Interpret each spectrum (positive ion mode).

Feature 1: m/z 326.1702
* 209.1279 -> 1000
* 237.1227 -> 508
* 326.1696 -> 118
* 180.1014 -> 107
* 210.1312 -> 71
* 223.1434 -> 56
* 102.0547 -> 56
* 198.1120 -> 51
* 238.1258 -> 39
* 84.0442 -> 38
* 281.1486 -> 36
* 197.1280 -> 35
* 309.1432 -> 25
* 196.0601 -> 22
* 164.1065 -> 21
Level 4: C15H23N3O5 | [M+H]+. RT 3.2 min.
Peak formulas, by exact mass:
  102.0547 = C4H8NO2+
  180.1014 = C10H14NO2+
  198.1120 = C10H16NO3+
  209.1279 = C11H17N2O2+
  223.1434 = C12H19N2O2+
  237.1227 = C12H17N2O3+ loss of C3H7NO2
  326.1696 = precursor

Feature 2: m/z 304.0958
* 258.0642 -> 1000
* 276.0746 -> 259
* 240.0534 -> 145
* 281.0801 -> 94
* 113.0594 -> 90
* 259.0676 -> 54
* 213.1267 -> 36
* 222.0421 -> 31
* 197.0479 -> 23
Unassigned. RT 3.3 min.

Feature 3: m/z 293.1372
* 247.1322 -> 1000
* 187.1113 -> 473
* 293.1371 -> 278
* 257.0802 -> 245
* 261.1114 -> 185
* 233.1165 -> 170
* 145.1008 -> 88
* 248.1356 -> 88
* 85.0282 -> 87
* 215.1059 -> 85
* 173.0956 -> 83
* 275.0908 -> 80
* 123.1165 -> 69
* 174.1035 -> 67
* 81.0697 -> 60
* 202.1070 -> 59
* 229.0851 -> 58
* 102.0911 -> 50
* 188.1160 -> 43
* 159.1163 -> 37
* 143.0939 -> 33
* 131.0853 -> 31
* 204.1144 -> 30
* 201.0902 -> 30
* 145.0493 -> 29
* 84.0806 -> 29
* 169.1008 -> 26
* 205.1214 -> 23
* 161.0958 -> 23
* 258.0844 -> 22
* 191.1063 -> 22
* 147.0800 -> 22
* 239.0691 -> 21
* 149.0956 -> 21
Best ion formula, uncertain: C16H21O5+. This ion alone may not settle the call. Estimated probability 0.72. RT 3.2 min.
Peak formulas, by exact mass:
  81.0697 = C6H9+
  85.0282 = C4H5O2+
  123.1165 = C9H15+
  145.1008 = C11H13+
  173.0956 = C12H13O+
  187.1113 = C13H15O+
  215.1059 = C14H15O2+ loss of C2H6O3
  229.0851 = C14H13O3+ loss of C2H8O2
  233.1165 = C14H17O3+ loss of C2H4O2
  247.1322 = C15H19O3+ loss of CH2O2
  261.1114 = C15H17O4+ loss of CH4O
  293.1371 = precursor

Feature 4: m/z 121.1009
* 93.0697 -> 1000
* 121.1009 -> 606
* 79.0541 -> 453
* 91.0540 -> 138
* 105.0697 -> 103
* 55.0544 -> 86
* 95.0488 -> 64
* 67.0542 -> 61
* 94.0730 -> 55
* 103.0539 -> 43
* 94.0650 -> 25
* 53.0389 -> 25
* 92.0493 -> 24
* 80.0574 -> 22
The ion is C9H13+. Possibly formed in the source. Estimated probability 1.00. RT 3.3 min.
Peak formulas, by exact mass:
  55.0544 = C4H7+ loss of C5H6
  67.0542 = C5H7+ loss of C4H6
  79.0541 = C6H7+ loss of C3H6
  91.0540 = C7H7+ loss of C2H6
  93.0697 = C7H9+ loss of C2H4
  105.0697 = C8H9+ loss of CH4
  121.1009 = precursor

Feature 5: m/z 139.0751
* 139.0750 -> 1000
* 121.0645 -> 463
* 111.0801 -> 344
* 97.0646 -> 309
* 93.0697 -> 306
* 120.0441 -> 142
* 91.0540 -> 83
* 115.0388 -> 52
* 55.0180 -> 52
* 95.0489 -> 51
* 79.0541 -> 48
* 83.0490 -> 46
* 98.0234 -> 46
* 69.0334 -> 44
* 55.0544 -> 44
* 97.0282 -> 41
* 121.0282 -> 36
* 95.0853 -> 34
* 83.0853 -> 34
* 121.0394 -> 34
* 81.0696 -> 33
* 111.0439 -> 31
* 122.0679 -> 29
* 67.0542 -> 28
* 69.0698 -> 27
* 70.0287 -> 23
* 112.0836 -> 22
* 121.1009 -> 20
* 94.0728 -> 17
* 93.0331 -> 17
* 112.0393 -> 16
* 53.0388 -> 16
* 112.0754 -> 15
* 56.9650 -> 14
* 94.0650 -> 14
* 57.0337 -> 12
The ion is C8H11O2+. Estimated probability 1.00. RT 3.2 min.
Peak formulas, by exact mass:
  55.0180 = C3H3O+ loss of C5H8O
  55.0544 = C4H7+ loss of C4H4O2
  67.0542 = C5H7+ loss of C3H4O2
  69.0334 = C4H5O+ loss of C4H6O
  69.0698 = C5H9+ loss of C3H2O2
  79.0541 = C6H7+ loss of C2H4O2
  81.0696 = C6H9+ loss of C2H2O2
  83.0490 = C5H7O+ loss of C3H4O
  83.0853 = C6H11+ loss of C2O2
  91.0540 = C7H7+ loss of CH4O2
  93.0697 = C7H9+ loss of CH2O2
  95.0489 = C6H7O+ loss of C2H4O
  95.0853 = C7H11+ loss of CO2
  97.0282 = C5H5O2+ loss of C3H6
  97.0646 = C6H9O+ loss of C2H2O
  111.0439 = C6H7O2+ loss of C2H4
  111.0801 = C7H11O+ loss of CO
  121.0645 = C8H9O+ loss of H2O
  139.0750 = precursor

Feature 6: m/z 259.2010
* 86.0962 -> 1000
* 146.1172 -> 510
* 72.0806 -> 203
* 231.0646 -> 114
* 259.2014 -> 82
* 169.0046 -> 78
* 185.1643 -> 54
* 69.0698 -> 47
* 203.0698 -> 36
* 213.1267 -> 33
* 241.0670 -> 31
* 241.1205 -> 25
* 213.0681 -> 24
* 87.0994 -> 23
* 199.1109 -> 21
Ion C13H27N2O3+, likely [M+H]+ of C13H26N2O3; structure open. Likely class: Carboxylic acids and derivatives. Estimated probability 0.95. RT 3.4 min.
Candidates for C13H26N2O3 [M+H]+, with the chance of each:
  CCOC(=O)C(NC(=O)C(N)C(C)CC)C(C)C (in silico), p=17%
  other, p=83%
Peak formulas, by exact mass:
  69.0698 = C5H9+
  72.0806 = C4H10N+
  86.0962 = C5H12N+
  146.1172 = C7H16NO2+
  185.1643 = C10H21N2O+ loss of C3H6O2
  259.2014 = precursor

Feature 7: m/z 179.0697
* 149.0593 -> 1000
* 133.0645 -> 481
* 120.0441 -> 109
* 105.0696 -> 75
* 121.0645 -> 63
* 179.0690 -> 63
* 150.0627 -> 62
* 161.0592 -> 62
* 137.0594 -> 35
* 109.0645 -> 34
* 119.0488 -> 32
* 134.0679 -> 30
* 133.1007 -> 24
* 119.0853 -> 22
The ion is C10H11O3+. Estimated probability 1.00. RT 3.3 min.
Peak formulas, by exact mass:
  105.0696 = C8H9+ loss of C2H2O3
  121.0645 = C8H9O+ loss of C2H2O2
  133.0645 = C9H9O+ loss of CH2O2
  149.0593 = C9H9O2+ loss of CH2O
  161.0592 = C10H9O2+ loss of H2O
  179.0690 = precursor

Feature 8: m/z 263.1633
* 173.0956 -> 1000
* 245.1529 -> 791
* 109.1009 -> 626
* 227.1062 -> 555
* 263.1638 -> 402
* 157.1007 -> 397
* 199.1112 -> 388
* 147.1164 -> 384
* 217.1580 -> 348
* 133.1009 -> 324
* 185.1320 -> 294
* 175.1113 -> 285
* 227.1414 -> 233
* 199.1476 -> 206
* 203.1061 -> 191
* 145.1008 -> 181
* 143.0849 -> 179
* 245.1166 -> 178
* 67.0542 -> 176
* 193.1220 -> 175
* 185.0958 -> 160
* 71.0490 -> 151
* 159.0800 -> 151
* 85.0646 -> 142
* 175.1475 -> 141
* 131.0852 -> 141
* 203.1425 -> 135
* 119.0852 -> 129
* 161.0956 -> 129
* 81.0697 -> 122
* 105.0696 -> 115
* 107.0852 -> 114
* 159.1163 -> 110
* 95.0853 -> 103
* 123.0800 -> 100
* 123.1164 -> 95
The ion is C16H23O3+. Estimated probability 1.00. RT 3.2 min.
Peak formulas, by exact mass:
  67.0542 = C5H7+
  71.0490 = C4H7O+
  81.0697 = C6H9+
  85.0646 = C5H9O+
  95.0853 = C7H11+
  105.0696 = C8H9+
  107.0852 = C8H11+
  109.1009 = C8H13+
  119.0852 = C9H11+
  123.0800 = C8H11O+
  123.1164 = C9H15+
  131.0852 = C10H11+
  133.1009 = C10H13+
  143.0849 = C11H11+
  145.1008 = C11H13+
  147.1164 = C11H15+
  157.1007 = C12H13+
  159.0800 = C11H11O+
  159.1163 = C12H15+
  161.0956 = C11H13O+
  173.0956 = C12H13O+ loss of C4H10O2
  175.1113 = C12H15O+ loss of C4H8O2
  175.1475 = C13H19+ loss of C3H4O3
  185.0958 = C13H13O+ loss of C3H10O2
  185.1320 = C14H17+ loss of C2H6O3
  193.1220 = C12H17O2+ loss of C4H6O
  199.1112 = C14H15O+ loss of C2H8O2
  199.1476 = C15H19+ loss of CH2O2 + H2O
  203.1061 = C13H15O2+ loss of C3H8O
  203.1425 = C14H19O+ loss of C2H4O2
  217.1580 = C15H21O+ loss of CH2O2
  245.1529 = C16H21O2+ loss of H2O
  263.1638 = precursor

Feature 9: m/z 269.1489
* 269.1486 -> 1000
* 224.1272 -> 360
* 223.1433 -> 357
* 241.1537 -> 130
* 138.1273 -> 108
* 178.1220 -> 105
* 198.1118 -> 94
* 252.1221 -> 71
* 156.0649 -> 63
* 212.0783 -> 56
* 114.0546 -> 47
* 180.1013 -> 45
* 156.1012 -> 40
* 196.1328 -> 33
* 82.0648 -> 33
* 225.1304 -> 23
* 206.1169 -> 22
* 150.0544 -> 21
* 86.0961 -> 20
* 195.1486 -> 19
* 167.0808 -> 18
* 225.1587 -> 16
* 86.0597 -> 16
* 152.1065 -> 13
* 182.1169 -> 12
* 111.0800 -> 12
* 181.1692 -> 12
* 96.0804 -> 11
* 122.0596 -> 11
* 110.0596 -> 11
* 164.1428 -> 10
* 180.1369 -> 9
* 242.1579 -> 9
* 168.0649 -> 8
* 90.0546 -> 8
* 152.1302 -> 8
Best ion formula, uncertain: C13H21N2O4+. Estimated probability 0.77. RT 3.3 min.
Peak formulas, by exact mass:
  82.0648 = C5H8N+
  86.0597 = C4H8NO+
  86.0961 = C5H12N+
  114.0546 = C5H8NO2+
  138.1273 = C9H16N+
  150.0544 = C8H8NO2+
  156.0649 = C7H10NO3+
  156.1012 = C8H14NO2+
  167.0808 = C8H11N2O2+
  178.1220 = C11H16NO+ loss of C2H5NO3
  180.1013 = C10H14NO2+ loss of C3H7NO2
  195.1486 = C11H19N2O+ loss of C2H2O3
  196.1328 = C11H18NO2+ loss of C2H3NO2
  198.1118 = C10H16NO3+ loss of C3H5NO
  206.1169 = C12H16NO2+ loss of CH5NO2
  212.0783 = C9H12N2O4+•
  223.1433 = C12H19N2O2+ loss of CH2O2
  224.1272 = C12H18NO3+ loss of CH3NO
  225.1587 = C12H21N2O2+ loss of CO2
  241.1537 = C12H21N2O3+ loss of CO
  252.1221 = C13H18NO4+ loss of NH3
  269.1486 = precursor

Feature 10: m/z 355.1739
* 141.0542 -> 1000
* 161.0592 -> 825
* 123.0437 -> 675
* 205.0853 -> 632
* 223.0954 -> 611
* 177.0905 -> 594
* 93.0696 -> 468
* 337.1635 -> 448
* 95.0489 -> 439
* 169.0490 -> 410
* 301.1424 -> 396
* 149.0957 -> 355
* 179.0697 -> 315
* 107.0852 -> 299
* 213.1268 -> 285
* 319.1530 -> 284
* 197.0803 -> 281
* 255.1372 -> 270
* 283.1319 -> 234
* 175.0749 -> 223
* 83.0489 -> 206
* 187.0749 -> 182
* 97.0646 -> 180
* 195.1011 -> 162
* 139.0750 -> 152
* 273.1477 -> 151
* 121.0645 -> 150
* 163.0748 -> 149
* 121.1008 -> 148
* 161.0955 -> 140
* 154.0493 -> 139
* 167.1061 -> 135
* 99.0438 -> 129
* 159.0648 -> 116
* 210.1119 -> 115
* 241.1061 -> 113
The ion is C18H27O7+. Estimated probability 0.98. RT 3.2 min.
Peak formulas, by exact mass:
  83.0489 = C5H7O+
  93.0696 = C7H9+
  95.0489 = C6H7O+
  97.0646 = C6H9O+
  99.0438 = C5H7O2+
  107.0852 = C8H11+
  121.0645 = C8H9O+
  121.1008 = C9H13+
  123.0437 = C7H7O2+
  139.0750 = C8H11O2+
  141.0542 = C7H9O3+
  149.0957 = C10H13O+
  159.0648 = C7H11O4+
  161.0592 = C10H9O2+
  161.0955 = C11H13O+
  163.0748 = C10H11O2+
  167.1061 = C10H15O2+
  169.0490 = C8H9O4+
  175.0749 = C11H11O2+
  177.0905 = C11H13O2+
  179.0697 = C10H11O3+
  187.0749 = C12H11O2+
  195.1011 = C11H15O3+
  197.0803 = C10H13O4+
  205.0853 = C12H13O3+
  213.1268 = C15H17O+
  223.0954 = C12H15O4+
  241.1061 = C12H17O5+
  255.1372 = C17H19O2+
  273.1477 = C17H21O3+ loss of CH6O4
  283.1319 = C18H19O3+ loss of H8O4
  301.1424 = C18H21O4+ loss of 3 H2O
  319.1530 = C18H23O5+ loss of 2 H2O
  337.1635 = C18H25O6+ loss of H2O

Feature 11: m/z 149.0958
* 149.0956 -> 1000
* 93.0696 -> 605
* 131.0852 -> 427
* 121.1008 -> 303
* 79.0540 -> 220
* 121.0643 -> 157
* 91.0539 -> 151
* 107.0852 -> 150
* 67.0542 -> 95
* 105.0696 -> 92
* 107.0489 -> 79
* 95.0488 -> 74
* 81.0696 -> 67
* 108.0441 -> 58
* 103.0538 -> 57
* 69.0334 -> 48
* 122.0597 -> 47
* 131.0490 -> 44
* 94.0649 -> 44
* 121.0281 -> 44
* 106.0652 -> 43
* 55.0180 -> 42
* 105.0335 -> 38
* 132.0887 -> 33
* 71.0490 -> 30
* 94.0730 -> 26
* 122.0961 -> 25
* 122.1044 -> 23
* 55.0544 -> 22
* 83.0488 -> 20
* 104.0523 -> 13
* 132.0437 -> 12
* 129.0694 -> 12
The ion is C10H13O+. Estimated probability 1.00. May be an in-source fragment of scan 10. RT 3.2 min.
Peak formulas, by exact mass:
  55.0180 = C3H3O+ loss of C7H10
  67.0542 = C5H7+ loss of C5H6O
  69.0334 = C4H5O+ loss of C6H8
  71.0490 = C4H7O+ loss of C6H6
  79.0540 = C6H7+ loss of C4H6O
  81.0696 = C6H9+ loss of C4H4O
  91.0539 = C7H7+ loss of C3H6O
  93.0696 = C7H9+ loss of C3H4O
  95.0488 = C6H7O+ loss of C4H6
  103.0538 = C8H7+ loss of C2H6O
  105.0335 = C7H5O+ loss of C3H8
  105.0696 = C8H9+ loss of C2H4O
  107.0489 = C7H7O+ loss of C3H6
  107.0852 = C8H11+ loss of C2H2O
  121.0643 = C8H9O+ loss of C2H4
  121.1008 = C9H13+ loss of CO
  131.0852 = C10H11+ loss of H2O
  149.0956 = precursor

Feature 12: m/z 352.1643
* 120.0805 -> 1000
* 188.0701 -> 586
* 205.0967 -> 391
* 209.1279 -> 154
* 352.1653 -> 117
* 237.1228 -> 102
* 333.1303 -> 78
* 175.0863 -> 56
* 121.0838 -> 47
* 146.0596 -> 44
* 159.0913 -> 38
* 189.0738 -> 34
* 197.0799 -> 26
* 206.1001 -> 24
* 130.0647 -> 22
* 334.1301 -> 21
Putatively H-phe-trp-oh (C20H21N3O3, [M+H]+): NC(Cc1ccccc1)C(=O)NC(Cc1c[nH]c2ccccc12)C(=O)O. (Carboxylic acids and derivatives). RT 3.3 min.
Peak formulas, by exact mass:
  120.0805 = C8H10N+ phenylalanine immonium
  130.0647 = C9H8N+ indolylmethyl (quinolinium)
  146.0596 = C9H8NO+
  159.0913 = C10H11N2+ tryptophan immonium
  175.0863 = C10H11N2O+
  188.0701 = C11H10NO2+ from *C(Cc1c[nH]c2ccccc12)C(=O)O
  205.0967 = C11H13N2O2+ from *NC(Cc1c[nH]c2ccccc12)C(=O)O
  352.1653 = precursor

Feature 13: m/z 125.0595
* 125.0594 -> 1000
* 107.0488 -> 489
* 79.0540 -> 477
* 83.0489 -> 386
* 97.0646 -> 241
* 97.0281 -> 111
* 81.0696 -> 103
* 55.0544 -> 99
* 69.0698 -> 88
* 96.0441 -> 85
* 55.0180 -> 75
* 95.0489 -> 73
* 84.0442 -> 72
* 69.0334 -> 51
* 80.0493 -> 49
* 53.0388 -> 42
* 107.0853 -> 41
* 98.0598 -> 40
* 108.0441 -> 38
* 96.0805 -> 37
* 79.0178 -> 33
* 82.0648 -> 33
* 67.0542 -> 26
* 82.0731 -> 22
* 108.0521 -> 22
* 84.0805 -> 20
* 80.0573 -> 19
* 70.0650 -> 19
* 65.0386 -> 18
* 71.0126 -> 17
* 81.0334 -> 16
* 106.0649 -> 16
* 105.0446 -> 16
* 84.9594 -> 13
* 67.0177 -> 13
The ion is C7H9O2+. Estimated probability 1.00. RT 3.2 min.
Peak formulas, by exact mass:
  53.0388 = C4H5+ loss of C3H4O2
  55.0180 = C3H3O+ loss of C4H6O
  55.0544 = C4H7+ loss of C3H2O2
  67.0542 = C5H7+ loss of C2H2O2
  69.0334 = C4H5O+ loss of C3H4O
  69.0698 = C5H9+ loss of C2O2
  79.0178 = C5H3O+ loss of C2H6O
  79.0540 = C6H7+ loss of CH2O2
  81.0696 = C6H9+ loss of CO2
  83.0489 = C5H7O+ loss of C2H2O
  95.0489 = C6H7O+ loss of CH2O
  97.0281 = C5H5O2+ loss of C2H4
  97.0646 = C6H9O+ loss of CO
  107.0488 = C7H7O+ loss of H2O
  125.0594 = precursor

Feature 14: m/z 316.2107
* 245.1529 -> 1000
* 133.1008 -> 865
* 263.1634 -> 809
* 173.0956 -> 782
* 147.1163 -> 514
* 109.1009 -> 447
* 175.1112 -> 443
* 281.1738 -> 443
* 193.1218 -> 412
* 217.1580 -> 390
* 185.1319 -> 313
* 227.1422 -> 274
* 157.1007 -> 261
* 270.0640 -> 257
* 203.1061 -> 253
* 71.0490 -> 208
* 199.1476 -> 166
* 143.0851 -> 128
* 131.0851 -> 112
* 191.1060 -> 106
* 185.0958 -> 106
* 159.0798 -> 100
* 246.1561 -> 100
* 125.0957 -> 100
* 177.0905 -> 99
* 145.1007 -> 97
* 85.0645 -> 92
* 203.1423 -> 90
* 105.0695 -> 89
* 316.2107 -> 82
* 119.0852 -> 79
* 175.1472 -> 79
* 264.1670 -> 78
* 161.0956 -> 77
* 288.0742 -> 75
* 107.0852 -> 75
Ion C16H30NO5+, likely [M+NH4]+ of C16H26O5; structure open. Estimated probability 0.98. RT 3.2 min.
Peak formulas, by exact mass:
  71.0490 = C4H7O+
  85.0645 = C5H9O+
  105.0695 = C8H9+
  107.0852 = C8H11+
  109.1009 = C8H13+
  119.0852 = C9H11+
  125.0957 = C8H13O+
  131.0851 = C10H11+
  133.1008 = C10H13+
  143.0851 = C11H11+
  145.1007 = C11H13+
  147.1163 = C11H15+
  157.1007 = C12H13+
  159.0798 = C11H11O+
  161.0956 = C11H13O+
  173.0956 = C12H13O+
  175.1472 = C13H19+
  185.0958 = C13H13O+
  185.1319 = C14H17+
  199.1476 = C15H19+
  203.1061 = C13H15O2+
  203.1423 = C14H19O+
  217.1580 = C15H21O+ loss of CH9NO4
  227.1422 = C16H19O+ loss of H11NO4
  245.1529 = C16H21O2+ loss of H9NO3
  263.1634 = C16H23O3+ loss of 2 H2O + NH3
  281.1738 = C16H25O4+ loss of H2O + NH3
  316.2107 = precursor

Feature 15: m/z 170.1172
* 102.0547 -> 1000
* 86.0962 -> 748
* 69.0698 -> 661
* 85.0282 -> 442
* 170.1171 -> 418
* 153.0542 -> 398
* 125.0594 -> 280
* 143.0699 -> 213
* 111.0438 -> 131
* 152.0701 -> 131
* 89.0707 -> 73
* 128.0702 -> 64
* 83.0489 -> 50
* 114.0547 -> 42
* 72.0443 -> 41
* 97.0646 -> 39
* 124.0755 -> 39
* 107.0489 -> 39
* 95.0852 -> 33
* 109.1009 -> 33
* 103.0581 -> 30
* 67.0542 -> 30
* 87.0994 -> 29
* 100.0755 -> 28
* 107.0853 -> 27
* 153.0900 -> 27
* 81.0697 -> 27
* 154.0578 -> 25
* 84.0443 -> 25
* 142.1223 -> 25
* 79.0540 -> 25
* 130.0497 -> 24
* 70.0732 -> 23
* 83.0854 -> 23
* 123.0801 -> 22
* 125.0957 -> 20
The ion is C9H16NO2+. Estimated probability 0.99. RT 3.3 min.
Peak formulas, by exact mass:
  69.0698 = C5H9+
  72.0443 = C3H6NO+ loss of C6H10O
  83.0489 = C5H7O+ loss of C4H9NO
  85.0282 = C4H5O2+ loss of C5H11N
  86.0962 = C5H12N+ loss of C4H4O2
  102.0547 = C4H8NO2+ loss of C5H8
  111.0438 = C6H7O2+ loss of C3H9N
  114.0547 = C5H8NO2+ loss of C4H8
  125.0594 = C7H9O2+ loss of C2H7N
  128.0702 = C6H10NO2+ loss of C3H6
  170.1171 = precursor

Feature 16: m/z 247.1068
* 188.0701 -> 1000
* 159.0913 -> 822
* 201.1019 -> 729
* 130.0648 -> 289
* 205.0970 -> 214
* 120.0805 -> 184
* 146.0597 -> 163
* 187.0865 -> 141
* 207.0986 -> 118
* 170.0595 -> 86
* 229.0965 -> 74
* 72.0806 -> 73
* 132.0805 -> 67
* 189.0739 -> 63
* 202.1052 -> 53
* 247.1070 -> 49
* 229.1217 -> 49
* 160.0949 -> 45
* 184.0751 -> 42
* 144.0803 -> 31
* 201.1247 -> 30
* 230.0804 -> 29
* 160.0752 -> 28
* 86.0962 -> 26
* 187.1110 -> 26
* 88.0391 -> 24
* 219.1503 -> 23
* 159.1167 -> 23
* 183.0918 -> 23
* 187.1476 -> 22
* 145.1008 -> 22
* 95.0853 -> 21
N-Acetyltryptophan, C13H14N2O3, [M+H]+, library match (level 2). SMILES CC(O)=NC(Cc1c[nH]c2ccccc12)C(=O)O. (Carboxylic acids and derivatives). RT 3.1 min.
Peak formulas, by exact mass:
  88.0391 = C3H6NO2+
  130.0648 = C9H8N+ indolylmethyl (quinolinium)
  132.0805 = C9H10N+ from *Cc1c[nH]c2ccccc12
  144.0803 = C10H10N+
  146.0597 = C9H8NO+
  159.0913 = C10H11N2+ tryptophan immonium
  160.0752 = C10H10NO+ loss of C3H5NO2
  170.0595 = C11H8NO+ loss of C2H7NO2
  183.0918 = C12H11N2+ loss of CH2O2 + H2O
  184.0751 = C12H10NO+ loss of CH5NO2
  187.0865 = C11H11N2O+ loss of C2H4O2
  188.0701 = C11H10NO2+ from *C(Cc1c[nH]c2ccccc12)C(=O)O
  201.1019 = C12H13N2O+ loss of CH2O2
  205.0970 = C11H13N2O2+ loss of C2H2O
  229.0965 = C13H13N2O2+ loss of H2O
  230.0804 = C13H12NO3+ loss of NH3
  247.1070 = precursor

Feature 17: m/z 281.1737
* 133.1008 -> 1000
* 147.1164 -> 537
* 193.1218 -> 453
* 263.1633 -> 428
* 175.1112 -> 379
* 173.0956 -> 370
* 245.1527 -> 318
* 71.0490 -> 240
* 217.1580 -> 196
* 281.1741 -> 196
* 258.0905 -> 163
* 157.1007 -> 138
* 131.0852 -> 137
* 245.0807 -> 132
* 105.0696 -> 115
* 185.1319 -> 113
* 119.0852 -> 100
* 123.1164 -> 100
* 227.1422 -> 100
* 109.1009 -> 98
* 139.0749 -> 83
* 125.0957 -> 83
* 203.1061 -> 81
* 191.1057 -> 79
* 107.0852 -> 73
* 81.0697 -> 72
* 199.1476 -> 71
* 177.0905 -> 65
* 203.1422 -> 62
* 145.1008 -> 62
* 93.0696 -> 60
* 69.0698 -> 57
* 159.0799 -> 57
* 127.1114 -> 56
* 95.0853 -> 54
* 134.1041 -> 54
The ion is C16H25O4+. Estimated probability 1.00. RT 3.2 min.
Peak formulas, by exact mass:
  69.0698 = C5H9+
  71.0490 = C4H7O+
  81.0697 = C6H9+
  93.0696 = C7H9+
  95.0853 = C7H11+
  105.0696 = C8H9+
  107.0852 = C8H11+
  109.1009 = C8H13+
  119.0852 = C9H11+
  123.1164 = C9H15+
  125.0957 = C8H13O+
  127.1114 = C8H15O+
  131.0852 = C10H11+
  133.1008 = C10H13+
  139.0749 = C8H11O2+
  145.1008 = C11H13+
  147.1164 = C11H15+
  175.1112 = C12H15O+
  177.0905 = C11H13O2+
  185.1319 = C14H17+ loss of C2H8O4
  191.1057 = C12H15O2+ loss of C4H10O2
  193.1218 = C12H17O2+ loss of C4H8O2
  199.1476 = C15H19+ loss of CH6O4
  203.1061 = C13H15O2+ loss of C3H10O2
  203.1422 = C14H19O+ loss of C2H6O3
  217.1580 = C15H21O+ loss of CH2O2 + H2O
  227.1422 = C16H19O+ loss of 3 H2O
  245.1527 = C16H21O2+ loss of 2 H2O
  263.1633 = C16H23O3+ loss of H2O
  281.1741 = precursor

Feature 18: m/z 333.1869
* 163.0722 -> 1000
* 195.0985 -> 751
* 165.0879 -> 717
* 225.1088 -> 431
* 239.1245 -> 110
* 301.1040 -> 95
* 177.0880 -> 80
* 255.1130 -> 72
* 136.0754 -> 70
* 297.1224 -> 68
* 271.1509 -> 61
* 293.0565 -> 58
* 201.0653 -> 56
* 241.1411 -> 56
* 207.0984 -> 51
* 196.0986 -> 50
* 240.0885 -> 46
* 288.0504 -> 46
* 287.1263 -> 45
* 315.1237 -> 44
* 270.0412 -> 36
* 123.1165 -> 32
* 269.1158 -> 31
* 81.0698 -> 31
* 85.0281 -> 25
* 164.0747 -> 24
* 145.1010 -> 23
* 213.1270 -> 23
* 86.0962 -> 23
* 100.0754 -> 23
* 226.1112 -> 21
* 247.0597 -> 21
Ion C12H25N6O5+, likely [M+H]+ of C12H24N6O5; structure open. Estimated probability 0.94. RT 3.3 min.
Candidates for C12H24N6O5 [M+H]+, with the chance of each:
  COCN(COC)c1nc(NCO)nc(N(COC)COC)n1, p=47%
  COCNc1nc(N(CO)COC)nc(N(COC)COC)n1, p=30%
  other, p=23%
Peak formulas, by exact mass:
  136.0754 = C8H10NO+
  163.0722 = C6H7N6+
  165.0879 = C6H9N6+
  177.0880 = C7H9N6+
  239.1245 = C9H15N6O2+ loss of C3H10O3
  271.1509 = C10H19N6O3+ loss of C2H6O2

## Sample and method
Sample origin: Alternaria
Acquired on: Q Exactive
Sample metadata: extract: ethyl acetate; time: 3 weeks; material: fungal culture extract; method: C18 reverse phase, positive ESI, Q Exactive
Project: Chemical and Genetic Fungal Diversity
